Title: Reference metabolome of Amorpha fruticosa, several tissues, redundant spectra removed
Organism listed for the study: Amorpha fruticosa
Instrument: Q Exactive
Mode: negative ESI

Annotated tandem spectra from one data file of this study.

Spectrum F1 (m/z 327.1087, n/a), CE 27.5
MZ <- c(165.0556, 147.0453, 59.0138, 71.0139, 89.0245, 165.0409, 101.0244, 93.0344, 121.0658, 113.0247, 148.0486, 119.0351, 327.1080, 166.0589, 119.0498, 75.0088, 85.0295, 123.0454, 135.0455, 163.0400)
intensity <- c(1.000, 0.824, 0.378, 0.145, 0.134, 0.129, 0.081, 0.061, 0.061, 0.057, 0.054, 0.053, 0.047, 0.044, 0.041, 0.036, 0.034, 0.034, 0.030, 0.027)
label <- c("C9H9O3-", "C9H7O2-", "C2H3O2-", "C3H3O2-", "C3H5O3-", "C5H9O6-", "C4H5O3-", "C6H5O-", "C8H9O-", "C5H5O3-", NA, "C4H7O4-", "C15H19O8- precursor", NA, "C8H7O-", NA, NA, NA, NA, NA)
Best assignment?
C15H19O8-; most likely C15H20O8 as [M-H]-. No structure assigned. Confidence 0.96.
Structure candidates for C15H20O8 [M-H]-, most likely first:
  O=C(O)C(Cc1ccccc1)OC1OC(CO)C(O)C(O)C1O (in silico), p=0.22
  not listed, p=0.78

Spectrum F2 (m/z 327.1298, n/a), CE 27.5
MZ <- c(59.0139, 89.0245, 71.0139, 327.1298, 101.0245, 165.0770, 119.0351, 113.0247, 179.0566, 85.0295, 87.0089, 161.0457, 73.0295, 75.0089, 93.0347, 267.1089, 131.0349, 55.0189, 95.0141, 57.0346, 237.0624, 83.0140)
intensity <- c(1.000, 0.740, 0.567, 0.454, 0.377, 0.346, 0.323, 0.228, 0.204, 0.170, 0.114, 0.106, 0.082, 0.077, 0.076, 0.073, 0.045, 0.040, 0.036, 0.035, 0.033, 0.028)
label <- c("C2H3O2-", "C3H5O3-", "C3H3O2-", "C12H23O10- precursor", "C4H5O3-", "C6H13O5-", "C4H7O4-", "C5H5O3-", "C6H11O6-", "C4H5O2-", "C3H3O3-", "C6H9O5-", "C3H5O2-", "C2H3O3-", "C6H5O-", "C10H19O8-", "C5H7O4-", "C3H3O-", NA, NA, NA, NA)
Identity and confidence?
The ion is C12H23O10-. Confidence 1.00.

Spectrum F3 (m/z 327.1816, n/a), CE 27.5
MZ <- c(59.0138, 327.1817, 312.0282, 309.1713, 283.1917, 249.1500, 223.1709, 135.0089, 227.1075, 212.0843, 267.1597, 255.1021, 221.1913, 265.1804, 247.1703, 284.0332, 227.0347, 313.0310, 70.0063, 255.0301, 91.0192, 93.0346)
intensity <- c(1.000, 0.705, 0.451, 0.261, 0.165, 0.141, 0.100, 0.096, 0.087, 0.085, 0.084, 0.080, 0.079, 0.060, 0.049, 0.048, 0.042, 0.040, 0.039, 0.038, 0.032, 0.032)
label <- c("C2H3O2-", "C17H27O6- precursor", NA, "C17H25O5-", "C16H27O4-", "C15H21O3-", "C14H23O2-", NA, "C15H15O2-", NA, "C15H23O4-", NA, "C15H25O-", "C16H25O3-", "C16H23O2-", NA, NA, NA, NA, NA, NA, NA)
Best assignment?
C17H27O6-; most likely C17H28O6 as [M-H]-. No structure assigned. Confidence 0.96.
Structure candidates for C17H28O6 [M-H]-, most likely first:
  CC(=CC(=O)O)C=C(C)C(O)C(C)CCCCC(O)CC(=O)O (in silico), p=0.12
  4-[4,8-dihydroxy-11-(4-oxooxetan-2-yl)undecyl]oxetan-2-one, O=C1CC(CCCC(O)CCCC(O)CCCC2CC(=O)O2)O1, p=0.10
  CC1(CCCCCCCCC(=O)O)CC2(C)OC(=O)CC2OO1, p=0.09
  not listed, p=0.69

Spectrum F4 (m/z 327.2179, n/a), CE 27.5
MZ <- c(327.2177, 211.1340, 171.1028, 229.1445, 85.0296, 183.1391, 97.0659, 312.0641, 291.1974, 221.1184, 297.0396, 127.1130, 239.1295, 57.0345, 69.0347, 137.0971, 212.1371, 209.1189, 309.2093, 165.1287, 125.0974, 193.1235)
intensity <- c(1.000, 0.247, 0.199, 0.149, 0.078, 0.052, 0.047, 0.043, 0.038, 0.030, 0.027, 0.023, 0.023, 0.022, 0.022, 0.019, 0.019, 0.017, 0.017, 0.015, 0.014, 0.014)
label <- c("C18H31O5- precursor", "C12H19O3-", "C9H15O3-", "C12H21O4-", "C4H5O2-", "C11H19O2-", "C6H9O-", NA, "C18H27O3-", NA, NA, "C8H15O-", "C13H19O4-", "C3H5O-", NA, NA, NA, "C12H17O3-", NA, "C11H17O-", NA, "C12H17O2-")
What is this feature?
Lipid FA 18:2;O3 (C18H32O5, [M-H]-), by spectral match. (fatty acid)

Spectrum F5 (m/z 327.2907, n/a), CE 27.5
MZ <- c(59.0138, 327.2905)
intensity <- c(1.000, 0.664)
label <- c("C2H3O2-", "C20H39O3- precursor")
Annotation?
The ion is C20H39O3-. Confidence 1.00.

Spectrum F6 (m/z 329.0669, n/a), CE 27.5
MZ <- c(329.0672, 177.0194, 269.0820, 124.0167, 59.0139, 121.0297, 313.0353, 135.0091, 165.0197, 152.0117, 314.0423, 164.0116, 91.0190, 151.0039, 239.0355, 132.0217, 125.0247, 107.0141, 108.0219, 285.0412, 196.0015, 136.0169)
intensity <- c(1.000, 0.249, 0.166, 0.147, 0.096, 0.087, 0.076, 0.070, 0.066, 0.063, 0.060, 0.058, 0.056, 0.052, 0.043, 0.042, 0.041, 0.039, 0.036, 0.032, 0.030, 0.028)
label <- c("C17H13O7- precursor", "C9H5O4-", NA, "C6H4O3-•", "C2H3O2-", "C7H5O2-", "C16H9O7-", NA, "C8H5O4-", "C7H4O4-•", NA, NA, NA, NA, NA, NA, "C6H5O3-", NA, "C6H4O2-•", "C15H9O6-", NA, "C7H4O3-•")
Best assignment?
The ion is C17H13O7-. Confidence 1.00.

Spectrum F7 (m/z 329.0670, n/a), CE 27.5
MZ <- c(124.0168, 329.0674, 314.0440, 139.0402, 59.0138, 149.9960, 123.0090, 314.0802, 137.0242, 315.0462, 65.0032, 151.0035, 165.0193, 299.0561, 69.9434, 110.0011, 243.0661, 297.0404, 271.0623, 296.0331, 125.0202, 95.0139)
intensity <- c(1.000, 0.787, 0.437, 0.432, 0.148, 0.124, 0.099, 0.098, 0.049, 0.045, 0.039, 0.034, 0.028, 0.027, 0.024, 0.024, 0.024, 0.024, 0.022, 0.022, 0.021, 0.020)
label <- c("C6H4O3-•", "C17H13O7- precursor", "C16H10O7-•", "C7H7O3-", "C2H3O2-", NA, NA, NA, "C7H5O3-", NA, NA, NA, NA, NA, NA, NA, NA, NA, NA, NA, NA, NA)
Identity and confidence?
The ion is C17H13O7-. Confidence 1.00.

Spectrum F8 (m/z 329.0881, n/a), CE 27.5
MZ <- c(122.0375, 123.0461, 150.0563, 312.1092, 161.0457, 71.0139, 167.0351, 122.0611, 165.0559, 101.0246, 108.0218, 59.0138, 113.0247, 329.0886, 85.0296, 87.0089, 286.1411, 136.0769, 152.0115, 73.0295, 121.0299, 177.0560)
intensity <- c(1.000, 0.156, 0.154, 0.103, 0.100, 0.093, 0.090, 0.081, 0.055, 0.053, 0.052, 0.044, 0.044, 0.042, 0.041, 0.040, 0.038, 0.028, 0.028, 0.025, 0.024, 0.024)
label <- c("C7H6O2-•", "C7H7O2-", NA, NA, "C6H9O5-", "C3H3O2-", "C8H7O4-", NA, "C9H9O3-", "C4H5O3-", NA, "C2H3O2-", "C5H5O3-", "C14H17O9- precursor", "C4H5O2-", "C3H3O3-", NA, NA, NA, NA, NA, NA)
Annotation?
C14H17O9-; most likely C14H18O9 as [M-H]-. No structure assigned. Class: Organooxygen compounds. Confidence 0.98.

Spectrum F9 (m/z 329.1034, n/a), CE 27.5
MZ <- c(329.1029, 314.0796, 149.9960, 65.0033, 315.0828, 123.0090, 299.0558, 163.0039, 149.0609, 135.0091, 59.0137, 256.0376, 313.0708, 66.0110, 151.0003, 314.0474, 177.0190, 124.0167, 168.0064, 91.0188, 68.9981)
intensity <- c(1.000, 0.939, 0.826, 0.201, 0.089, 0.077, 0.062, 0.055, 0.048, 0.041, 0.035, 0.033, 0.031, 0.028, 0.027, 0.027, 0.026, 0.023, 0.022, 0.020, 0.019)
label <- c("C18H17O6- precursor", "C17H14O6-•", NA, "C4HO-", NA, NA, "C16H11O6-", NA, "C9H9O2-", NA, NA, NA, NA, NA, NA, NA, NA, NA, NA, NA, NA)
Best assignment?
C18H17O6-; most likely C18H18O6 as [M-H]-. No structure assigned. Confidence 1.00.

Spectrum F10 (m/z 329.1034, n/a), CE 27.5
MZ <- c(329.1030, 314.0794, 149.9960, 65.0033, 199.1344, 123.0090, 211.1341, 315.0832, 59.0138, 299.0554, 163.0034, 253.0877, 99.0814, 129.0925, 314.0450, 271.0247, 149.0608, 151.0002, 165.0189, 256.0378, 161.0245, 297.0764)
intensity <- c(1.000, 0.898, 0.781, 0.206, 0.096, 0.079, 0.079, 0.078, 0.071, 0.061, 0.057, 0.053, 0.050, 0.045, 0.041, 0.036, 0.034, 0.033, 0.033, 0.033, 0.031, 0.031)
label <- c("C18H17O6- precursor", "C17H14O6-•", NA, "C4HO-", NA, NA, NA, NA, "C2H3O2-", NA, NA, "C16H13O3-", "C6H11O-", NA, NA, NA, NA, NA, NA, NA, NA, NA)
What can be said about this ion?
C18H17O6-; most likely C18H18O6 as [M-H]-. No structure assigned. Confidence 0.99.

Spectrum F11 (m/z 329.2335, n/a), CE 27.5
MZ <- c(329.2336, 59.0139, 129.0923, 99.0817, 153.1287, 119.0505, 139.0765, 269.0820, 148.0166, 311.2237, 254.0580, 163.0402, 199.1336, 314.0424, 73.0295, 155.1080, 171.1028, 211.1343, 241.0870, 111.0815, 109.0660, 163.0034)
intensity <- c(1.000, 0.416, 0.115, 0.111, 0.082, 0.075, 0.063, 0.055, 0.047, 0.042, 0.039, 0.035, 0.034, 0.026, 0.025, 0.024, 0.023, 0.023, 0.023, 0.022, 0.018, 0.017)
label <- c("C18H33O5- precursor", "C2H3O2-", "C7H13O2-", "C6H11O-", "C10H17O-", "C8H7O-", "C8H11O2-", NA, NA, "C18H31O4-", NA, NA, "C11H19O3-", NA, "C3H5O2-", "C9H15O2-", "C9H15O3-", "C12H19O3-", NA, "C7H11O-", "C7H9O-", NA)
What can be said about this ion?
C18H33O5-; most likely C18H34O5 as [M-H]-. No structure assigned. Confidence 0.98.

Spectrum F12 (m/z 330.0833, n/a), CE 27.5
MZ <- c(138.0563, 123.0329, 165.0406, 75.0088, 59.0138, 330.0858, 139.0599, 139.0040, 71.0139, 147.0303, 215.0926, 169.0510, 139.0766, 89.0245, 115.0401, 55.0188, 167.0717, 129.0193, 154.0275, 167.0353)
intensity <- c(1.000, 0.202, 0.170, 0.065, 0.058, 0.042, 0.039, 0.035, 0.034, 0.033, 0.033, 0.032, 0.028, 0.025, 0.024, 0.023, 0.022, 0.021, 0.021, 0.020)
label <- c("C7H8NO2-", "C6H5NO2-•", "C5H9O6-", "C2H3O3-", "C2H3O2-", "C13H16NO9- precursor", NA, NA, NA, NA, NA, NA, NA, NA, NA, NA, NA, NA, NA, NA)
What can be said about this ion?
Best ion formula, uncertain: C13H16NO9-. Confidence 0.83.

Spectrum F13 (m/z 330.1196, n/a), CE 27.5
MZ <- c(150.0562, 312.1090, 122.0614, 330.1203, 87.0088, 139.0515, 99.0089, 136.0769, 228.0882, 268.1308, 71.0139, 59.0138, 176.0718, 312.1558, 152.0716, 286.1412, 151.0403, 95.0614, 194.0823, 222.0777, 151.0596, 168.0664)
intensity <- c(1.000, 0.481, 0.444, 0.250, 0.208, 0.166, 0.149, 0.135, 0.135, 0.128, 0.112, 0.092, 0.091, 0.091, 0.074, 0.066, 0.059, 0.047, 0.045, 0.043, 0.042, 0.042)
label <- c("C8H8NO2-", "C14H18NO7-", "C7H8NO-", "C14H20NO8- precursor", "C3H3O3-", NA, "C4H3O3-", "C8H10NO-", "C10H14NO5-", NA, "C3H3O2-", "C2H3O2-", "C10H10NO2-", NA, "C8H10NO2-", NA, "C8H7O3-", NA, "C10H12NO3-", "C11H12NO4-", NA, "C8H10NO3-")
Annotation?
C14H20NO8-; most likely C14H21NO8 as [M-H]-. No structure assigned. Class: Pyridines and derivatives. Confidence 0.95.
Structure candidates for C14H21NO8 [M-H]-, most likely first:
  Pyridoxine + O-Hex, Cc1ncc(COC2OC(CO)C(O)C(O)C2O)c(CO)c1O, p=0.26
  Cc1ncc(COC2(CO)OC(CO)C(O)C2O)c(CO)c1O, p=0.12
  Cc1ncc(COCC2OC(O)C(O)C(O)C2O)c(CO)c1O, p=0.07
  not listed, p=0.55

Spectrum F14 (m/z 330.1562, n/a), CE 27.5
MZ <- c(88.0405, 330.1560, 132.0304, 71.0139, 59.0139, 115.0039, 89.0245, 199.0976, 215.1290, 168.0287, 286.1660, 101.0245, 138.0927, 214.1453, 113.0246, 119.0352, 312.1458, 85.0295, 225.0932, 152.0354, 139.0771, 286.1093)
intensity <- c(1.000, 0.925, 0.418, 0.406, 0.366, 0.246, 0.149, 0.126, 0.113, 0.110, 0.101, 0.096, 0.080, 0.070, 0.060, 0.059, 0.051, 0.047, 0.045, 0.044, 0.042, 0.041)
label <- c("C3H6NO2-", "C15H24NO7- precursor", "C4H6NO4-", "C3H3O2-", "C2H3O2-", "C4H3O4-", "C3H5O3-", "C10H15O4-", "C11H19O4-", NA, "C14H24NO5-", "C4H5O3-", "C8H12NO-", "C11H20NO3-", "C5H5O3-", "C4H7O4-", "C15H22NO6-", "C4H5O2-", NA, "C7H6NO3-", "C8H11O2-", NA)
What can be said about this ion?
C15H24NO7-; most likely C15H25NO7 as [M-H]-. No structure assigned. Class: Carboxylic acids and derivatives. Confidence 0.99.

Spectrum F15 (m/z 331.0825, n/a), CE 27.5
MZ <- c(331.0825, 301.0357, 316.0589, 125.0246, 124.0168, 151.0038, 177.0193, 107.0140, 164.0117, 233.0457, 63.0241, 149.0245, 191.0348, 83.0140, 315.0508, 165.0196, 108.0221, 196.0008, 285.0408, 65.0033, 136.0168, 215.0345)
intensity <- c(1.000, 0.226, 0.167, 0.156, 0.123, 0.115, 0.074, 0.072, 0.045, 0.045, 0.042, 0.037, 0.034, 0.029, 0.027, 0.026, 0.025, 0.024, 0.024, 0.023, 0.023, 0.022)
label <- c("C17H15O7- precursor", "C15H9O7-", "C16H12O7-•", "C6H5O3-", "C6H4O3-•", NA, "C9H5O4-", NA, NA, "C12H9O5-", "C5H3-", "C8H5O3-", "C10H7O4-", "C4H3O2-", "C16H11O7-", "C8H5O4-", "C6H4O2-•", NA, "C15H9O6-", "C4HO-", "C7H4O3-•", "C12H7O4-")
Annotation?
The ion is C17H15O7-. Class: Isoflavonoids. Confidence 1.00.

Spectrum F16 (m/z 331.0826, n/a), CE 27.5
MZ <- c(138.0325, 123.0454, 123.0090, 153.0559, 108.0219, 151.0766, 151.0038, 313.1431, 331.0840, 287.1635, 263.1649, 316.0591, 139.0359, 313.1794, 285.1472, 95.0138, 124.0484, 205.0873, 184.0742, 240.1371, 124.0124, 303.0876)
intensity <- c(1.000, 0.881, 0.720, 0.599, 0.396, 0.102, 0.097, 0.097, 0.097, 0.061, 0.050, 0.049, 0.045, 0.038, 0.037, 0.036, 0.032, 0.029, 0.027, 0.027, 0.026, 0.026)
label <- c("C7H6O3-•", "C7H7O2-", NA, "C8H9O3-", "C6H4O2-•", "C9H11O2-", NA, NA, "C17H15O7- precursor", NA, NA, NA, NA, NA, NA, NA, NA, NA, NA, NA, NA, NA)
What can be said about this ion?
The ion is C17H15O7-. Confidence 1.00.

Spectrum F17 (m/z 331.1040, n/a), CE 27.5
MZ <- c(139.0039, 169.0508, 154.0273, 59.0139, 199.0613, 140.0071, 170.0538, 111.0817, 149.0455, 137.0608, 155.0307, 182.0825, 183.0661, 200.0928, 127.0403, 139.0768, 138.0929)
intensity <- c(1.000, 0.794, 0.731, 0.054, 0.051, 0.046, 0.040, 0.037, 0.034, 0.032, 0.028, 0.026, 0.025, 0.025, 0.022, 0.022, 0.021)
label <- c(NA, "C8H9O4-", "C7H6O4-•", "C2H3O2-", "C9H11O5-", NA, NA, NA, NA, NA, NA, NA, NA, NA, NA, NA, NA)
Annotation?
The ion is C14H19O9-. Class: Organooxygen compounds. Confidence 1.00.

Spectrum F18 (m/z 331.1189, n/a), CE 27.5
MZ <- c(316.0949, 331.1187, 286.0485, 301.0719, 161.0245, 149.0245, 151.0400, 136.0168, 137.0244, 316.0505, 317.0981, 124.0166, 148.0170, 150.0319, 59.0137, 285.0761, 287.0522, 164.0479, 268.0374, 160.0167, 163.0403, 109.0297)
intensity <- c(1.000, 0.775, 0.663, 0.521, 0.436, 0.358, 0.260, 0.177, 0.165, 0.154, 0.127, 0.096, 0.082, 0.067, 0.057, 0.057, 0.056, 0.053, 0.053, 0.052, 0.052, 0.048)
label <- c("C17H16O6-•", "C18H19O6- precursor", NA, "C16H13O6-", NA, "C8H5O3-", "C8H7O3-", "C7H4O3-•", "C7H5O3-", NA, NA, NA, NA, NA, NA, NA, NA, NA, NA, NA, "C9H7O3-", NA)
Best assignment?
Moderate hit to Duartin (-), COc1ccc(C2COc3c(ccc(O)c3OC)C2)c(OC)c1O; C18H20O6 as [M-H]-. The formula is firmer than the structure. Compound class: Phenylpropanoids and polyketides > Isoflavonoids.

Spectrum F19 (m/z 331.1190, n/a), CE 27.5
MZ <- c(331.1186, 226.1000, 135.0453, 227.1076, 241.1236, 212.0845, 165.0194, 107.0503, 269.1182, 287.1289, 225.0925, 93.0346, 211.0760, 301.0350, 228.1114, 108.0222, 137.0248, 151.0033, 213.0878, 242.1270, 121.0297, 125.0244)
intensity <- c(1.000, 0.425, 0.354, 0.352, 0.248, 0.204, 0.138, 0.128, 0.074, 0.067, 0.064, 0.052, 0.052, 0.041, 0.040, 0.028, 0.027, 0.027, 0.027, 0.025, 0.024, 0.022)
label <- c("C18H19O6- precursor", "C15H14O2-•", "C8H7O2-", "C15H15O2-", "C16H17O2-", "C14H12O2-•", "C8H5O4-", "C7H7O-", "C17H17O3-", "C17H19O4-", "C15H13O2-", "C6H5O-", "C14H11O2-", NA, NA, NA, "C7H5O3-", NA, NA, NA, "C7H5O2-", "C6H5O3-")
Annotation?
C18H19O6-; most likely C18H20O6 as [M-H]-. No structure assigned. Confidence 0.96.

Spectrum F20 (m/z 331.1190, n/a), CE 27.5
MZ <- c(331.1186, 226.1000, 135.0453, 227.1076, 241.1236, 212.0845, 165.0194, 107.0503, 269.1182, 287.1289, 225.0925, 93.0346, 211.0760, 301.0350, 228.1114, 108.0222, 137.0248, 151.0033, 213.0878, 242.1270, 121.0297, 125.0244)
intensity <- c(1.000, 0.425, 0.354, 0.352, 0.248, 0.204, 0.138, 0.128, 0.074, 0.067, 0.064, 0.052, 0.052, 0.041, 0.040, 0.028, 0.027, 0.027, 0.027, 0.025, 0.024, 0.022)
label <- c("C18H19O6- precursor", "C15H14O2-•", "C8H7O2-", "C15H15O2-", "C16H17O2-", "C14H12O2-•", "C8H5O4-", "C7H7O-", "C17H17O3-", "C17H19O4-", "C15H13O2-", "C6H5O-", "C14H11O2-", NA, NA, NA, "C7H5O3-", NA, NA, NA, "C7H5O2-", "C6H5O3-")
Best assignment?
C18H19O6-; most likely C18H20O6 as [M-H]-. No structure assigned. Confidence 0.96.

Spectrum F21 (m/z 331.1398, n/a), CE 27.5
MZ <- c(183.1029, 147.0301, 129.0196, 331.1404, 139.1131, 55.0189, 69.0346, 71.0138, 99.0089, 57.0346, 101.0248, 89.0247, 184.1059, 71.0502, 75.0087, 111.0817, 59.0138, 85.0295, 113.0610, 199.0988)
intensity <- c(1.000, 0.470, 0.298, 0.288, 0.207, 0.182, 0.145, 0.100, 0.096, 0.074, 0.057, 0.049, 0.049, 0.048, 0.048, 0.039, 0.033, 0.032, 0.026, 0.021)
label <- c("C10H15O3-", "C5H7O5-", "C5H5O4-", "C15H23O8- precursor", "C9H15O-", "C3H3O-", "C4H5O-", "C3H3O2-", "C4H3O3-", "C3H5O-", "C4H5O3-", "C3H5O3-", NA, "C4H7O-", "C2H3O3-", NA, NA, NA, NA, NA)
Best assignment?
The ion is C15H23O8-. Confidence 0.94.

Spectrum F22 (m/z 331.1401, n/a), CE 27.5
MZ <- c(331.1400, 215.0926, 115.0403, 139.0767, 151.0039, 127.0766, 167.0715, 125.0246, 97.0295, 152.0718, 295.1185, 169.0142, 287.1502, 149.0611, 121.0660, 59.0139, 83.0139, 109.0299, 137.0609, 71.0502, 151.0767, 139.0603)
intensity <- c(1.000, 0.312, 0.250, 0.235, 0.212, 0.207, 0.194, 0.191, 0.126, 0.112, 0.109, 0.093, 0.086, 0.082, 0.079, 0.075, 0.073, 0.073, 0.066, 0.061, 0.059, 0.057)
label <- c("C15H23O8- precursor", "C10H15O5-", "C5H7O3-", "C8H11O2-", NA, "C7H11O2-", "C9H11O3-", "C6H5O3-", "C5H5O2-", NA, "C15H19O6-", "C7H5O5-", "C14H23O6-", "C9H9O2-", "C8H9O-", "C2H3O2-", "C4H3O2-", "C6H5O2-", "C8H9O2-", "C4H7O-", "C9H11O2-", NA)
Identity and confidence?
C15H23O8-; most likely C15H24O8 as [M-H]-. No structure assigned. Confidence 0.98.

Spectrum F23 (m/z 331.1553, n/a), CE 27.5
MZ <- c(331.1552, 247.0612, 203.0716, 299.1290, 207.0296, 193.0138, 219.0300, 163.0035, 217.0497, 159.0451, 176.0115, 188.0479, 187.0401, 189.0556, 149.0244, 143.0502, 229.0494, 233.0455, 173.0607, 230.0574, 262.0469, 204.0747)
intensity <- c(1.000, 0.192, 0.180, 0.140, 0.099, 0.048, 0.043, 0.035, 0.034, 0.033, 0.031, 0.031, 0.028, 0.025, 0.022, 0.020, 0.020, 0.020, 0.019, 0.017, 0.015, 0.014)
label <- c("C19H23O5- precursor", "C13H11O5-", "C12H11O3-", "C18H19O4-", "C10H7O5-", "C9H5O5-", "C11H7O5-", NA, NA, "C10H7O2-", NA, "C11H8O3-•", "C11H7O3-", "C11H9O3-", "C8H5O3-", "C10H7O-", NA, "C12H9O5-", "C11H9O2-", NA, NA, NA)
Annotation?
C19H23O5-; most likely C19H24O5 as [M-H]-. No structure assigned. Confidence 0.99.

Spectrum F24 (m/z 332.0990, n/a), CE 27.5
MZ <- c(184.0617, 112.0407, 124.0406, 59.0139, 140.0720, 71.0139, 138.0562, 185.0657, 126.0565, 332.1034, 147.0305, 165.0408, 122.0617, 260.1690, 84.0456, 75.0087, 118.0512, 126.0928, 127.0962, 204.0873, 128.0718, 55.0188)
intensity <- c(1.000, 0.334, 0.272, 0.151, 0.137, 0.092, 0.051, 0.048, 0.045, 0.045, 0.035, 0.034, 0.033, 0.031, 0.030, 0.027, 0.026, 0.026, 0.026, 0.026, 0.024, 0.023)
label <- c("C8H10NO4-", "C5H6NO2-", "C6H6NO2-", "C2H3O2-", "C7H10NO2-", "C3H3O2-", "C7H8NO2-", NA, "C6H8NO2-", NA, NA, NA, NA, NA, NA, NA, NA, NA, NA, NA, NA, NA)
What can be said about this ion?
C13H18NO9-; most likely C13H19NO9 as [M-H]-. No structure assigned. Confidence 0.72.

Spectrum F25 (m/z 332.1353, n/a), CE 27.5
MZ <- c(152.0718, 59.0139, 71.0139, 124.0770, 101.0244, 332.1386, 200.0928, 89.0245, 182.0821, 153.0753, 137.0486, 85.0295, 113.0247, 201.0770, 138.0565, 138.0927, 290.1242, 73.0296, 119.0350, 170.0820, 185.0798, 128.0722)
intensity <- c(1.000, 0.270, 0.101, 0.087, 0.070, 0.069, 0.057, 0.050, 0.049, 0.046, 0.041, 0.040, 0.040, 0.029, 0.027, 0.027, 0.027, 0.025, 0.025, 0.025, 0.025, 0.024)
label <- c("C8H10NO2-", "C2H3O2-", "C3H3O2-", "C7H10NO-", "C4H5O3-", "C14H22NO8- precursor", NA, "C3H5O3-", NA, NA, NA, "C4H5O2-", "C5H5O3-", NA, NA, NA, NA, "C3H5O2-", "C4H7O4-", "C8H12NO3-", NA, NA)
Identity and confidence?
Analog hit: Hydroxytyrosol 1-O-glucoside | OCC1OC(OCCc2ccc(O)c(O)c2)C(O)C(O)C1O | [M-H]- | delta +17.0265 | +H3N. 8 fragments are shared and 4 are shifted. Ion formula C14H22NO8-. Treat the relationship as a lead only.
